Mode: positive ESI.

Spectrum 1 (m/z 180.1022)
134.0949/1000 [C9H12N+ (loss of CH2O2)]
180.1016/980 [precursor]
135.1005/125
107.0486/82 [C7H7O+ (loss of C3H7NO)]
93.0750/76
157.0809/76
157.1353/76
121.0770/73
166.0188/71
110.0579/69
138.0542/67 [C7H8NO2+ (loss of C3H6)]
122.0700/60
163.0624/56
91.0548/50 [C7H7+ (loss of C3H7NO2)]
131.0295/50
134.0589/48 [C8H8NO+ (loss of C2H6O)]
158.0914/43
129.1040/39
-> C10H14NO2+; most likely C10H13NO2 as [M+H]+. No structure assigned. tR 42 s.
Ranked candidates for C10H13NO2 [M+H]+: 0.15 CC(N)(Cc1ccccc1)C(=O)O | 0.06 N-Methylphenylalanine, CNC(Cc1ccccc1)C(=O)O | 0.03 2-(2,5-dimethyl-4-pyridinyl)propanoic acid, Cc1cc(C(C)C(=O)O)c(C)cn1 | 0.76 other

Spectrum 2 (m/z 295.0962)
295.0957/1000 [precursor]
267.1014/593 [C17H15O3+ (loss of CO)]
179.0858/156 [C14H11+]
221.0932/124
249.0933/96
268.1049/95
293.1408/95
277.0898/93
265.1348/61
174.9954/60
178.1044/57
249.0423/57
262.0927/52
173.0650/51
180.0869/51
237.0577/51
193.1069/48
252.0938/47
132.0878/45
206.0977/45
250.0896/45
195.0269/43
236.1409/43
260.0889/43
120.0505/41
199.0603/41
274.7962/41
276.0822/41
147.0763/40
175.0503/40
178.0777/40
226.0903/40
285.1101/40
286.1150/40
118.0840/39
169.0301/39
-> Ion formula C18H15O4+; adduct and structure open. tR 193 s.

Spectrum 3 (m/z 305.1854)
180.1008/1000 [C10H14NO2+]
305.1859/863 [precursor]
166.0858/327 [C9H12NO2+]
245.1652/194 [C15H21N2O+ (loss of C2H4O2)]
138.0904/165 [C8H12NO+]
181.1039/107
168.1012/78 [C9H14NO2+]
124.0743/61 [C7H10NO+]
95.0848/41 [C7H11+]
246.1666/41
108.0812/37
120.0805/37
287.1732/28
167.0903/26
162.0898/19
121.0886/19
288.1748/16
232.1356/13
110.0974/12
231.1243/11
123.0702/11
242.1026/10
-> Ion formula C17H25N2O3+; adduct and structure open. tR 193 s.

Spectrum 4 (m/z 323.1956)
168.1013/1000 [C9H14NO2+]
180.1018/632 [C10H14NO2+]
305.1849/488 [C17H25N2O3+ (loss of H2O)]
108.0798/272 [C7H10N+]
166.0862/199 [C9H12NO2+]
245.1645/188 [C15H21N2O+ (loss of C2H6O3)]
156.1007/181 [C8H14NO2+]
306.1885/117
169.1025/113
181.1064/89
138.0926/88
126.0917/67 [C7H12NO+]
121.0843/66
109.0842/50
124.0733/33
198.1118/33
218.1190/31
168.0638/31
95.0840/30
246.1673/30
230.1235/29
287.1668/28
150.0934/26
231.1242/26
288.1596/25
277.1798/24
120.0812/23
321.1606/23
206.1203/23
287.1420/22
299.0822/22
167.0938/22
179.1208/22
179.8596/22
288.1767/21
96.0463/19
-> Best ion formula, uncertain: C17H27N2O4+. tR 196 s.

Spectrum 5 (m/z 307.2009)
182.1172/1000 [C10H16NO2+]
307.2015/586 [precursor]
122.0962/244 [C8H12N+]
247.1794/183 [C15H23N2O+ (loss of C2H4O2)]
183.1203/91
164.1065/67 [C10H14NO+]
126.0907/61 [C7H12NO+]
289.1900/57 [C17H25N2O2+ (loss of H2O)]
123.0997/35
180.1013/29
248.1853/27
83.0859/20
136.1129/15
290.1933/13
-> Best ion formula, uncertain: C17H27N2O3+. tR 232 s.

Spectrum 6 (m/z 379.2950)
379.2967/1000 [precursor]
361.2832/690 [C22H37N2O2+ (loss of H2O)]
362.2900/178 [C22H38N2O2+•]
344.2558/99 [C22H34NO2+ (loss of H2O + NH3)]
175.0757/66 [C11H11O2+]
129.0677/48
171.1207/46
189.1270/45 [C13H17O+]
161.0585/42 [C10H9O2+]
377.1912/40
345.2636/38
163.0720/37
377.2874/35
218.1322/32
175.1075/31 [C7H15N2O3+]
203.1059/31 [C13H15O2+]
273.1860/30
237.1627/29
161.1319/29 [C12H17+]
222.1406/28
192.0965/28
121.1031/27
361.1767/26
185.0939/26
147.0786/25
227.1756/24
245.1904/24
237.0471/24
167.0906/23
377.1371/23
287.9580/23
135.0835/22
319.1638/22
359.2218/22
133.1008/21
190.1203/21
-> Best ion formula, uncertain: C22H39N2O3+. tR 262 s.

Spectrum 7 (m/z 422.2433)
130.0645/1000 [C9H8N+]
293.1823/686
180.1004/271 [C10H14NO2+]
168.1008/268 [C9H14NO2+]
131.0679/135
385.3113/118
294.1874/113
305.1837/104 [C17H25N2O3+]
420.2513/54
403.3227/49
422.2429/41 [precursor]
126.0908/40 [C7H12NO+]
386.3163/39
387.3081/39
405.3160/35
275.2029/34
259.1423/30
387.2426/27
263.1710/26
257.1905/24
292.3531/24
147.1188/23
253.1914/23
95.0853/20
267.1424/20
197.1292/20
291.1836/20
367.2874/20
377.2776/20
394.1634/19
295.1454/18
306.1893/18
351.2122/18
121.1026/17
371.2794/17
181.1030/16
-> C25H32N3O3+; most likely C25H31N3O3 as [M+H]+. No structure assigned. tR 272 s.

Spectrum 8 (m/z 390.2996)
355.2623/1000 [C24H35O2+ (loss of H2O + NH3)]
309.2549/407 [C23H33+ (loss of CH7NO3)]
390.3001/373 [precursor]
201.1642/293 [C15H21+]
213.1614/278
135.1180/260
388.1926/217
371.2247/208
245.1494/190
373.2732/183 [C24H37O3+ (loss of NH3)]
121.0999/177 [C9H13+]
157.1008/168 [C12H13+]
146.1042/156
185.1297/156
133.0982/144
178.1345/138 [C12H18O+•]
109.0640/131 [C7H9O+]
171.0733/131
133.0681/125
334.2383/122 [C20H32NO3+ (loss of C4H8)]
145.1018/119
374.2862/119
158.0626/116
267.1994/116
149.1325/107 [C11H17+]
163.1444/107
242.1971/107
353.2537/104
356.2569/104 [C23H34NO2+ (loss of CH6O)]
358.8059/104
91.0546/101 [C7H7+]
325.2585/101
133.0503/98
188.0660/98
247.1735/98
167.1032/92
-> Ion formula C24H40NO3+; adduct and structure open. Likely class: Steroids and steroid derivatives. tR 273 s.

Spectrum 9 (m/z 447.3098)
273.2211/1000 [C19H29O+]
447.3082/863 [precursor]
255.2096/619 [C19H27+]
161.1332/236
147.1151/143
274.2281/117 [C19H30O+•]
256.2121/113
173.1314/95 [C13H17+]
445.3246/52
411.2862/48 [C27H39O3+ (loss of 2 H2O)]
119.0838/46
175.1471/45 [C13H19+]
133.1068/42
145.1014/41 [C11H13+]
135.1160/38
445.2449/37
429.3289/36
445.2771/35
204.1859/34
219.9839/33
99.0439/32
159.1197/32
215.1741/30
171.1533/30
202.1660/30
95.0851/28
169.0989/28
201.1570/28
167.0876/26
281.2210/26
391.2970/25
89.0607/24
107.0157/24
198.1539/24
442.4810/24
137.1296/23
-> C27H43O5+; most likely C27H42O5 as [M+H]+. No structure assigned. tR 365 s.
Ranked candidates for C27H42O5 [M+H]+: 0.30 CC1COC2(OC3CC4C5CCC6CC(O)CCC6(C)C5CCC4(C)C3C2C)C(O)C1=O | 0.04 CC1C2C(CC3C4CCC5CC(O)CCC5(C)C4CCC32C)OC12CCC(C(=O)O)CO2 (in silico) | 0.66 other

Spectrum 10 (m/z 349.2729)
349.2719/1000 [precursor]
179.1430/459 [C12H19O+]
293.2140/138
123.0789/121 [C8H11O+]
109.1011/77 [C8H13+]
151.1512/74
248.1992/73
81.0672/64
215.1654/61
331.2661/57
228.2014/50
307.2284/46
327.7371/43
85.0644/37 [C5H9O+]
119.0874/37
282.2020/37
151.1150/36
181.1535/33
311.2430/32
121.0953/31
131.0822/31
193.1617/31
347.3324/31
208.1358/30
253.1570/30
161.1299/29
207.1350/29
318.2276/29
204.1481/26
226.1737/26
292.2199/26
329.1879/26
245.2162/24
159.1112/23
315.1899/23
237.2151/22
-> Ion formula C22H37O3+; adduct and structure open. tR 387 s.
Ranked candidates for C22H36O3 [M+H]+: 0.13 12,15-Epoxy-13,14-dimethyleicosa-10,12,14-trienoic acid, CCCCCc1oc(C=CCCCCCCCCC(=O)O)c(C)c1C | 0.07 CCCC=Cc1oc(CCCCCCCCCCC(=O)O)c(C)c1C | 0.04 C=C(C)CC=CC1OC(C)(CC(=C)C(C)CC=CC(O)CO)CC1C (in silico) | 0.76 other

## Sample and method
Source: Homo sapiens
Acquired on: maXis
Study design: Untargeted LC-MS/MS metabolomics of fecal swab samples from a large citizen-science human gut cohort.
Material: feces
Clinical group: healthy
Extract: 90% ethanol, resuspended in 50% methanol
Dataset: AmericanGut3K dataset
Tags: Fecal
